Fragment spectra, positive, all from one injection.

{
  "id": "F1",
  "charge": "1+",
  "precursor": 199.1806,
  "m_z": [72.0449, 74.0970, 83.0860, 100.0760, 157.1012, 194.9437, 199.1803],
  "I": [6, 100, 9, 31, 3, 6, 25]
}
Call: Likely formula C11H22N2O ([M+H]+, ion C11H23N2O+). Likely class: Organic carbonic acids and derivatives. It comes off at 6.3 min.
Chance of each structure for C11H22N2O [M+H]+: 0.20 3-cyclohexyl-1,1-diethylurea, CCN(CC)C(=O)NC1CCCCC1 | 0.80 other
Peak assignments: 72.0449: C3H6NO+ | 74.0970: C4H12N+ | 83.0860: C6H11+ | 100.0760: C5H10NO+ loss of C6H13N | 199.1803: C11H23N2O+ precursor

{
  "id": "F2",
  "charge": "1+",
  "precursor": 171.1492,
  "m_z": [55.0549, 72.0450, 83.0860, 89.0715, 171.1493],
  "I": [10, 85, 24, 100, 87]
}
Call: Likely formula C9H18N2O ([M+H]+, ion C9H19N2O+). It comes off at 6.2 min.
Chance of each structure for C9H18N2O [M+H]+: 0.28 3-Cyclohexyl-1,1-dimethylurea, CN(C)C(=O)NC1CCCCC1 | 0.72 other
Peak assignments: 55.0549: C4H7+ | 72.0450: C3H6NO+ loss of C6H13N | 83.0860: C6H11+ loss of C3H8N2O | 89.0715: C3H9N2O+ loss of C6H10 | 171.1493: C9H19N2O+ precursor

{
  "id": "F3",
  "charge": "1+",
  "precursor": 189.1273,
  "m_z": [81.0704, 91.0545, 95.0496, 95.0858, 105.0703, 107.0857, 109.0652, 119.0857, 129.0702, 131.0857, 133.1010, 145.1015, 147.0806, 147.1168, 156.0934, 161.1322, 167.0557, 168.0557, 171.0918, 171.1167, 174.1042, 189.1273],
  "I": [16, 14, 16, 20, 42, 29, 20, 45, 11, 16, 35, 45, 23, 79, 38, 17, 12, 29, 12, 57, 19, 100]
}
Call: Ion formula C13H17O+; adduct and structure open. It comes off at 6.7 min.
Peak assignments: 81.0704: C6H9+ | 91.0545: C7H7+ loss of C6H10O | 95.0496: C6H7O+ loss of C7H10 | 95.0858: C7H11+ loss of C6H6O | 105.0703: C8H9+ loss of C5H8O | 107.0857: C8H11+ loss of C5H6O | 109.0652: C7H9O+ loss of C6H8 | 119.0857: C9H11+ loss of C4H6O | 129.0702: C10H9+ loss of C3H8O | 131.0857: C10H11+ loss of C3H6O | 133.1010: C10H13+ loss of C3H4O | 145.1015: C11H13+ loss of C2H4O | 147.0806: C10H11O+ loss of C3H6 | 147.1168: C11H15+ loss of C2H2O | 156.0934: C12H12+• | 161.1322: C12H17+ loss of CO | 171.1167: C13H15+ loss of H2O | 174.1042: C12H14O+• | 189.1273: C13H17O+ precursor

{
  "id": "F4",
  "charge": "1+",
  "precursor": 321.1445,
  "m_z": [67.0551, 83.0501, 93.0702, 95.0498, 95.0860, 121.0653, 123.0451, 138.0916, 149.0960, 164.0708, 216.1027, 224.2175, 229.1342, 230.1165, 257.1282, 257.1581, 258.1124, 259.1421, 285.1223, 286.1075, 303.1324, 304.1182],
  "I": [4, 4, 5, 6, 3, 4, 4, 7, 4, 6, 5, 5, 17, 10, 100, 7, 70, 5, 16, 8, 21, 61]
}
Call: Ion formula C16H21N2O5+; adduct and structure open. It comes off at 6.3 min.
Peak assignments: 93.0702: C7H9+ | 95.0498: C6H7O+ | 138.0916: C8H12NO+ | 164.0708: C9H10NO2+ | 216.1027: C13H14NO2+ | 229.1342: C14H17N2O+ loss of C2H4O4 | 257.1282: C15H17N2O2+ loss of CH2O2 + H2O | 258.1124: C15H16NO3+ loss of CH5NO2 | 286.1075: C16H16NO4+ loss of H2O + NH3 | 304.1182: C16H18NO5+ loss of NH3

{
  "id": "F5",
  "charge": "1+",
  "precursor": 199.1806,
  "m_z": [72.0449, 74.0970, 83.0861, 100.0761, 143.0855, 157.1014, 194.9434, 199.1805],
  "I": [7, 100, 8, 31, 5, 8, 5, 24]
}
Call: Likely formula C11H22N2O ([M+H]+, ion C11H23N2O+). Likely class: Organic carbonic acids and derivatives. It comes off at 6.2 min.
Chance of each structure for C11H22N2O [M+H]+: 0.20 3-cyclohexyl-1,1-diethylurea, CCN(CC)C(=O)NC1CCCCC1 | 0.80 other
Peak assignments: 72.0449: C3H6NO+ | 74.0970: C4H12N+ | 83.0861: C6H11+ | 100.0761: C5H10NO+ loss of C6H13N | 199.1805: C11H23N2O+ precursor

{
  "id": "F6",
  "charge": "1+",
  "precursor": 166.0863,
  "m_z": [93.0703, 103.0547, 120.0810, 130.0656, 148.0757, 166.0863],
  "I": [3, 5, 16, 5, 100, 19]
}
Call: Likely formula C9H11NO2 ([M+H]+, ion C9H12NO2+). It comes off at 6.0 min.
Peak assignments: 103.0547: C8H7+ loss of CH5NO2 | 120.0810: C8H10N+ loss of CH2O2 | 130.0656: C9H8N+ loss of 2 H2O | 148.0757: C9H10NO+ loss of H2O | 166.0863: C9H12NO2+ precursor

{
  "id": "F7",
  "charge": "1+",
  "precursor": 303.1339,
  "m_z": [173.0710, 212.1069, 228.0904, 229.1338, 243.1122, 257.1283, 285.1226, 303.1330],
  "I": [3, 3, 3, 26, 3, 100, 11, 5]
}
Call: Ion formula C16H19N2O4+; adduct and structure open. It comes off at 6.2 min.
Peak assignments: 229.1338: C14H17N2O+ loss of C2H2O3 | 257.1283: C15H17N2O2+ loss of CH2O2 | 303.1330: C16H19N2O4+ precursor

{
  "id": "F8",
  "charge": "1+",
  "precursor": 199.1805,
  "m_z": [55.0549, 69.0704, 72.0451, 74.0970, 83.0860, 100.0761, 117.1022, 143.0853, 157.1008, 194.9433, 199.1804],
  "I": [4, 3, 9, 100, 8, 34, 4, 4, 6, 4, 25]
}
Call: Likely formula C11H22N2O ([M+H]+, ion C11H23N2O+). Likely class: Organic carbonic acids and derivatives. It comes off at 6.4 min.
Chance of each structure for C11H22N2O [M+H]+: 0.20 3-cyclohexyl-1,1-diethylurea, CCN(CC)C(=O)NC1CCCCC1 | 0.80 other
Peak assignments: 72.0451: C3H6NO+ | 74.0970: C4H12N+ | 83.0860: C6H11+ | 100.0761: C5H10NO+ loss of C6H13N | 199.1804: C11H23N2O+ precursor

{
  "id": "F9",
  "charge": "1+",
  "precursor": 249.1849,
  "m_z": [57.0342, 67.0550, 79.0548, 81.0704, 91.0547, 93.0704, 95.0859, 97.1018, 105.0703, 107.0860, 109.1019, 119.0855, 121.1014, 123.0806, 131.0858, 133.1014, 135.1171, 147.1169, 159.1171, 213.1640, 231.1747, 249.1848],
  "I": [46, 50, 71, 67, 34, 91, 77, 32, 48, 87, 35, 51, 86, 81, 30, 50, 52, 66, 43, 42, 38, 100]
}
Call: Ion formula C16H25O2+; adduct and structure open. It comes off at 6.8 min.
Peak assignments: 57.0342: C3H5O+ | 67.0550: C5H7+ | 79.0548: C6H7+ | 81.0704: C6H9+ | 91.0547: C7H7+ | 93.0704: C7H9+ | 95.0859: C7H11+ | 97.1018: C7H13+ | 105.0703: C8H9+ | 107.0860: C8H11+ | 109.1019: C8H13+ | 119.0855: C9H11+ | 121.1014: C9H13+ | 123.0806: C8H11O+ | 131.0858: C10H11+ | 133.1014: C10H13+ | 135.1171: C10H15+ | 147.1169: C11H15+ | 159.1171: C12H15+ loss of C4H10O2 | 213.1640: C16H21+ loss of 2 H2O | 231.1747: C16H23O+ loss of H2O | 249.1848: C16H25O2+ precursor

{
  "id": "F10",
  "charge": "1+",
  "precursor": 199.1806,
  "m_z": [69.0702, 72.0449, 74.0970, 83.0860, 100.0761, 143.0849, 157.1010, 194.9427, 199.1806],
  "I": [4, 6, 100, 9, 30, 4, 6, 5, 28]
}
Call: Likely formula C11H22N2O ([M+H]+, ion C11H23N2O+). Likely class: Organic carbonic acids and derivatives. It comes off at 6.1 min.
Chance of each structure for C11H22N2O [M+H]+: 0.20 3-cyclohexyl-1,1-diethylurea, CCN(CC)C(=O)NC1CCCCC1 | 0.80 other
Peak assignments: 72.0449: C3H6NO+ | 74.0970: C4H12N+ | 83.0860: C6H11+ | 100.0761: C5H10NO+ loss of C6H13N | 199.1806: C11H23N2O+ precursor

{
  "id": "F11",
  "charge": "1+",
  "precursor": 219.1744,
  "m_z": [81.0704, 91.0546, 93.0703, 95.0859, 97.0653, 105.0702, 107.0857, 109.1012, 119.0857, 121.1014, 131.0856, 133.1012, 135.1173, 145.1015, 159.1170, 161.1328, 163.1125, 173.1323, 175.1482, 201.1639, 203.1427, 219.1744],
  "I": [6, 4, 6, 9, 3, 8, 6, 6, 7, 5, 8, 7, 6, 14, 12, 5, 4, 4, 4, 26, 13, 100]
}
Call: Ion formula C15H23O+; adduct and structure open. It comes off at 6.7 min.
Peak assignments: 81.0704: C6H9+ | 91.0546: C7H7+ | 93.0703: C7H9+ | 95.0859: C7H11+ | 97.0653: C6H9O+ | 105.0702: C8H9+ | 107.0857: C8H11+ | 109.1012: C8H13+ | 119.0857: C9H11+ | 121.1014: C9H13+ loss of C6H10O | 131.0856: C10H11+ loss of C5H12O | 133.1012: C10H13+ loss of C5H10O | 135.1173: C10H15+ loss of C5H8O | 145.1015: C11H13+ loss of C4H10O | 159.1170: C12H15+ loss of C3H8O | 161.1328: C12H17+ loss of C3H6O | 163.1125: C11H15O+ loss of C4H8 | 173.1323: C13H17+ loss of C2H6O | 175.1482: C13H19+ loss of C2H4O | 201.1639: C15H21+ loss of H2O | 203.1427: C14H19O+ loss of CH4 | 219.1744: C15H23O+ precursor

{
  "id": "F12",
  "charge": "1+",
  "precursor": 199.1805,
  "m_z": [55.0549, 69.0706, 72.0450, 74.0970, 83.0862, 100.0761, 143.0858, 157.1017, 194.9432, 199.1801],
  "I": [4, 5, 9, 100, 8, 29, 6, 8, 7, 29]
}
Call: Likely formula C11H22N2O ([M+H]+, ion C11H23N2O+). Likely class: Organic carbonic acids and derivatives. It comes off at 6.0 min.
Chance of each structure for C11H22N2O [M+H]+: 0.20 3-cyclohexyl-1,1-diethylurea, CCN(CC)C(=O)NC1CCCCC1 | 0.80 other
Peak assignments: 69.0706: C5H9+ | 72.0450: C3H6NO+ | 74.0970: C4H12N+ | 83.0862: C6H11+ | 100.0761: C5H10NO+ loss of C6H13N | 199.1801: C11H23N2O+ precursor

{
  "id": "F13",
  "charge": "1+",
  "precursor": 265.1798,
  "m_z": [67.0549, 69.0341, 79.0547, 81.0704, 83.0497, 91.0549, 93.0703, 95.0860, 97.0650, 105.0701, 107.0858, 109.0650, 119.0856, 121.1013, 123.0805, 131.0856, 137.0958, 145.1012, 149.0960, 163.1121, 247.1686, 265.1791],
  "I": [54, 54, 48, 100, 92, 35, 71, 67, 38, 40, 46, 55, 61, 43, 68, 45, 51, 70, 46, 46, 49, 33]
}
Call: Ion formula C16H25O3+; adduct and structure open. It comes off at 6.0 min.
Peak assignments: 67.0549: C5H7+ | 69.0341: C4H5O+ | 79.0547: C6H7+ | 81.0704: C6H9+ | 83.0497: C5H7O+ | 91.0549: C7H7+ | 93.0703: C7H9+ | 95.0860: C7H11+ | 97.0650: C6H9O+ | 105.0701: C8H9+ | 107.0858: C8H11+ | 109.0650: C7H9O+ | 119.0856: C9H11+ | 121.1013: C9H13+ | 123.0805: C8H11O+ | 131.0856: C10H11+ | 137.0958: C9H13O+ | 145.1012: C11H13+ | 149.0960: C10H13O+ | 163.1121: C11H15O+ | 265.1791: C16H25O3+ precursor

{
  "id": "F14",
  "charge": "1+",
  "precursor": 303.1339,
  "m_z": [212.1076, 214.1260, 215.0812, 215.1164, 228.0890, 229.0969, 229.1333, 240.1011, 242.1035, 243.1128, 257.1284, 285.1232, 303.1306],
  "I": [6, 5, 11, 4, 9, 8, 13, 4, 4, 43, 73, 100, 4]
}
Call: Ion formula C16H19N2O4+; adduct and structure open. It comes off at 6.1 min.
Peak assignments: 212.1076: C14H14NO+ loss of C2H5NO3 | 215.0812: C12H11N2O2+ loss of C4H8O2 | 229.0969: C13H13N2O2+ loss of C3H6O2 | 229.1333: C14H17N2O+ loss of C2H2O3 | 243.1128: C14H15N2O2+ loss of C2H4O2 | 257.1284: C15H17N2O2+ loss of CH2O2 | 285.1232: C16H17N2O3+ loss of H2O

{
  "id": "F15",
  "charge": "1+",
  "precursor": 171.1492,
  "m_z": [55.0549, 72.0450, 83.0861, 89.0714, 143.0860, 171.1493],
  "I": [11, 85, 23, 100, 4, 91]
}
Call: Likely formula C9H18N2O ([M+H]+, ion C9H19N2O+). It comes off at 6.3 min.
Chance of each structure for C9H18N2O [M+H]+: 0.28 3-Cyclohexyl-1,1-dimethylurea, CN(C)C(=O)NC1CCCCC1 | 0.72 other
Peak assignments: 55.0549: C4H7+ | 72.0450: C3H6NO+ loss of C6H13N | 83.0861: C6H11+ loss of C3H8N2O | 89.0714: C3H9N2O+ loss of C6H10 | 171.1493: C9H19N2O+ precursor

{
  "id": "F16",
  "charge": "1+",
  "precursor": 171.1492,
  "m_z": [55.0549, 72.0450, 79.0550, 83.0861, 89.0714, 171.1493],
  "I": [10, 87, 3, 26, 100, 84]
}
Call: Likely formula C9H18N2O ([M+H]+, ion C9H19N2O+). It comes off at 6.6 min.
Chance of each structure for C9H18N2O [M+H]+: 0.28 3-Cyclohexyl-1,1-dimethylurea, CN(C)C(=O)NC1CCCCC1 | 0.72 other
Peak assignments: 55.0549: C4H7+ | 72.0450: C3H6NO+ loss of C6H13N | 83.0861: C6H11+ loss of C3H8N2O | 89.0714: C3H9N2O+ loss of C6H10 | 171.1493: C9H19N2O+ precursor

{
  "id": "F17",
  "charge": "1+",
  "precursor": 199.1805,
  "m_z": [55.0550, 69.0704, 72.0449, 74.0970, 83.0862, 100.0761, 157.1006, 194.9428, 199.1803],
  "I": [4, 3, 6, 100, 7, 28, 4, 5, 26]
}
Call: Likely formula C11H22N2O ([M+H]+, ion C11H23N2O+). Likely class: Organic carbonic acids and derivatives. It comes off at 6.5 min.
Chance of each structure for C11H22N2O [M+H]+: 0.20 3-cyclohexyl-1,1-diethylurea, CCN(CC)C(=O)NC1CCCCC1 | 0.80 other
Peak assignments: 55.0550: C4H7+ | 72.0449: C3H6NO+ | 74.0970: C4H12N+ | 83.0862: C6H11+ | 100.0761: C5H10NO+ loss of C6H13N | 199.1803: C11H23N2O+ precursor

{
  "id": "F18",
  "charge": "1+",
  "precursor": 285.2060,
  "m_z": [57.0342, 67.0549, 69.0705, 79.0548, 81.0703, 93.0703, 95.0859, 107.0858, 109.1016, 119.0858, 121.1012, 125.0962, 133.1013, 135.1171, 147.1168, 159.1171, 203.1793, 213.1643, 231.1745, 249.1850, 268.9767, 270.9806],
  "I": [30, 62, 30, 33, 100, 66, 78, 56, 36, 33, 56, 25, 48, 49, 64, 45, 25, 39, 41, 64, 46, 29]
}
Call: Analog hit: FA 18:2;O3 | [M+H-H2O]+ | delta -26.0157 | -C2H2. Ion formula C16H29O4+. The formula is firmer than the structure. It comes off at 6.8 min.
Peak assignments: 57.0342: C3H5O+ | 67.0549: C5H7+ | 69.0705: C5H9+ | 79.0548: C6H7+ | 81.0703: C6H9+ | 93.0703: C7H9+ | 95.0859: C7H11+ | 107.0858: C8H11+ | 109.1016: C8H13+ | 119.0858: C9H11+ | 121.1012: C9H13+ | 125.0962: C8H13O+ | 133.1013: C10H13+ | 135.1171: C10H15+ | 147.1168: C11H15+ | 203.1793: C15H23+ loss of CH6O4 | 213.1643: C16H21+ loss of H8O4 | 231.1745: C16H23O+ loss of 3 H2O | 249.1850: C16H25O2+ loss of 2 H2O

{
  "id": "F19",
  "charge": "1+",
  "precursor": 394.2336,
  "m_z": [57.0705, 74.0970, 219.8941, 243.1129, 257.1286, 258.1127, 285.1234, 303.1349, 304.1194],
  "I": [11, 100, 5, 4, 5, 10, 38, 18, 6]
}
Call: Unknown. It comes off at 6.0 min.

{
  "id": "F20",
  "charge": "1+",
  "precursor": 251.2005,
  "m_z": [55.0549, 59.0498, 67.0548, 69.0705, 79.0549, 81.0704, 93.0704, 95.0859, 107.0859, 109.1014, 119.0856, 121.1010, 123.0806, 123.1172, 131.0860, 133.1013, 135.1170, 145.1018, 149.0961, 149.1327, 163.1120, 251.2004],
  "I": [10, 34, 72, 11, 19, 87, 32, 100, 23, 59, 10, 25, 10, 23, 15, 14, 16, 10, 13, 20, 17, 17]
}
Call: Ion formula C16H27O2+; adduct and structure open. Likely class: Fatty Acyls. It comes off at 6.4 min.
Peak assignments: 55.0549: C4H7+ | 59.0498: C3H7O+ | 67.0548: C5H7+ | 69.0705: C5H9+ | 79.0549: C6H7+ | 81.0704: C6H9+ | 93.0704: C7H9+ | 95.0859: C7H11+ | 107.0859: C8H11+ | 109.1014: C8H13+ | 119.0856: C9H11+ | 121.1010: C9H13+ | 123.0806: C8H11O+ | 123.1172: C9H15+ | 131.0860: C10H11+ | 133.1013: C10H13+ | 135.1170: C10H15+ | 149.0961: C10H13O+ | 149.1327: C11H17+ | 163.1120: C11H15O+ loss of C5H12O | 251.2004: C16H27O2+ precursor

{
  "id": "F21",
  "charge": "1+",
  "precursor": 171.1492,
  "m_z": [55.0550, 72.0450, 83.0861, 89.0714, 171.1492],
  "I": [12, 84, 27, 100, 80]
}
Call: Likely formula C9H18N2O ([M+H]+, ion C9H19N2O+). It comes off at 6.4 min.
Chance of each structure for C9H18N2O [M+H]+: 0.28 3-Cyclohexyl-1,1-dimethylurea, CN(C)C(=O)NC1CCCCC1 | 0.72 other
Peak assignments: 55.0550: C4H7+ | 72.0450: C3H6NO+ loss of C6H13N | 83.0861: C6H11+ loss of C3H8N2O | 89.0714: C3H9N2O+ loss of C6H10 | 171.1492: C9H19N2O+ precursor

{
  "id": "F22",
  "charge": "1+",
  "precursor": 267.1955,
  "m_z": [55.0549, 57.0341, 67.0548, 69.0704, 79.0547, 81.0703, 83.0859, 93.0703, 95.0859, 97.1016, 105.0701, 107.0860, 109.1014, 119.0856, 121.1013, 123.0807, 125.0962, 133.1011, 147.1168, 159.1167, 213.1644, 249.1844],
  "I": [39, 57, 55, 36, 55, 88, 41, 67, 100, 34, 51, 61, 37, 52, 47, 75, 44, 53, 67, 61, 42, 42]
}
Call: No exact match. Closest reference: FA 18:2;O3 ([M+H-2H2O]+ 293.2111), shifted by -26.0157 (-C2H2). That gives C16H27O3+. The scaffold is a hypothesis. It comes off at 6.8 min.
Peak assignments: 55.0549: C4H7+ | 67.0548: C5H7+ | 69.0704: C5H9+ | 79.0547: C6H7+ | 81.0703: C6H9+ | 83.0859: C6H11+ | 93.0703: C7H9+ | 95.0859: C7H11+ | 97.1016: C7H13+ | 105.0701: C8H9+ | 107.0860: C8H11+ | 109.1014: C8H13+ | 119.0856: C9H11+ | 121.1013: C9H13+ | 123.0807: C8H11O+ | 125.0962: C8H13O+ | 133.1011: C10H13+ | 147.1168: C11H15+ | 213.1644: C16H21+ loss of 3 H2O

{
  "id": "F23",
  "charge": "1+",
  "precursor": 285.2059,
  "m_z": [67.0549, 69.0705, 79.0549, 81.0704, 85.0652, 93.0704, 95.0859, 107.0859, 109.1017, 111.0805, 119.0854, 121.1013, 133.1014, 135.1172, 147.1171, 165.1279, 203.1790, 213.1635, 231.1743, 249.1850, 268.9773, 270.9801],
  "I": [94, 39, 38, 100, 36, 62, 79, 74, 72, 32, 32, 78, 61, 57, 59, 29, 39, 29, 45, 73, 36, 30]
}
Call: Ion formula C16H29O4+; adduct and structure open. It comes off at 6.6 min.
Peak assignments: 67.0549: C5H7+ | 69.0705: C5H9+ | 79.0549: C6H7+ | 81.0704: C6H9+ | 85.0652: C5H9O+ | 93.0704: C7H9+ | 95.0859: C7H11+ | 107.0859: C8H11+ | 109.1017: C8H13+ | 111.0805: C7H11O+ | 119.0854: C9H11+ | 121.1013: C9H13+ | 133.1014: C10H13+ | 135.1172: C10H15+ | 147.1171: C11H15+ | 165.1279: C11H17O+ | 203.1790: C15H23+ loss of CH6O4 | 213.1635: C16H21+ loss of H8O4 | 231.1743: C16H23O+ loss of 3 H2O | 249.1850: C16H25O2+ loss of 2 H2O

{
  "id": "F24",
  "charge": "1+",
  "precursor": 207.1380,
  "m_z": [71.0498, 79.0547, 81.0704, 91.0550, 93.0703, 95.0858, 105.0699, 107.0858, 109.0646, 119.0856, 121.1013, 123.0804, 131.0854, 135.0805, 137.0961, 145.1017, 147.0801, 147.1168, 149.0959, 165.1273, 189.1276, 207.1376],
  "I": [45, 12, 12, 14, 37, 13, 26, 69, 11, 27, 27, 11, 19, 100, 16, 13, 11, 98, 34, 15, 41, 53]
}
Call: Ion formula C13H19O2+; adduct and structure open. It comes off at 6.4 min.
Peak assignments: 71.0498: C4H7O+ | 79.0547: C6H7+ | 81.0704: C6H9+ | 91.0550: C7H7+ | 93.0703: C7H9+ | 95.0858: C7H11+ | 105.0699: C8H9+ | 107.0858: C8H11+ | 109.0646: C7H9O+ loss of C6H10O | 119.0856: C9H11+ loss of C4H8O2 | 121.1013: C9H13+ loss of C4H6O2 | 123.0804: C8H11O+ loss of C5H8O | 131.0854: C10H11+ loss of C3H8O2 | 135.0805: C9H11O+ loss of C4H8O | 137.0961: C9H13O+ loss of C4H6O | 145.1017: C11H13+ loss of C2H6O2 | 147.0801: C10H11O+ loss of C3H8O | 147.1168: C11H15+ loss of C2H4O2 | 149.0959: C10H13O+ loss of C3H6O | 165.1273: C11H17O+ loss of C2H2O | 189.1276: C13H17O+ loss of H2O | 207.1376: C13H19O2+ precursor

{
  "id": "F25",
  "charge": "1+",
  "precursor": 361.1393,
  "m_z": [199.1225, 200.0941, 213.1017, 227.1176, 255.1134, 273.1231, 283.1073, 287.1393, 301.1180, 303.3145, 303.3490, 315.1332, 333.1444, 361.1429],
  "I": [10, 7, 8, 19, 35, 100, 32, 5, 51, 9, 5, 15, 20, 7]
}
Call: Likely formula C18H20N2O6 ([M+H]+, ion C18H21N2O6+). It comes off at 6.6 min.
Chance of each structure for C18H20N2O6 [M+H]+: 0.09 CC1=C(CCC(=O)O)C(=Cc2[nH]c(C=O)c(C)c2CCC(=O)O)NC1=O (in silico) | 0.03 Cc1c(-c2[nH]c(C=O)c(CCC(=O)O)c2C)[nH]c(C=O)c1CCC(=O)O (in silico) | 0.03 Cc1c(C=O)[nH]c(-c2[nH]c(C=O)c(C)c2CCC(=O)O)c1CCC(=O)O (in silico) | 0.85 other
Peak assignments: 199.1225: C13H15N2+ | 227.1176: C14H15N2O+ | 255.1134: C15H15N2O2+ | 273.1231: C15H17N2O3+ loss of C3H4O3 | 287.1393: C16H19N2O3+ loss of C2H2O3 | 301.1180: C16H17N2O4+ loss of C2H4O2 | 333.1444: C17H21N2O5+ loss of CO | 361.1429: C18H21N2O6+ precursor

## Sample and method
Sample origin: Nostoc sp. PCC 7120
Instrument: Q Exactive HF
Preparation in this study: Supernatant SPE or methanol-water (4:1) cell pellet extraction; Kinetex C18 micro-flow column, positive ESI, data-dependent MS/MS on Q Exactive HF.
Extract: solid-phase extraction of supernatant
Material: culture supernatant (SPE)
Method: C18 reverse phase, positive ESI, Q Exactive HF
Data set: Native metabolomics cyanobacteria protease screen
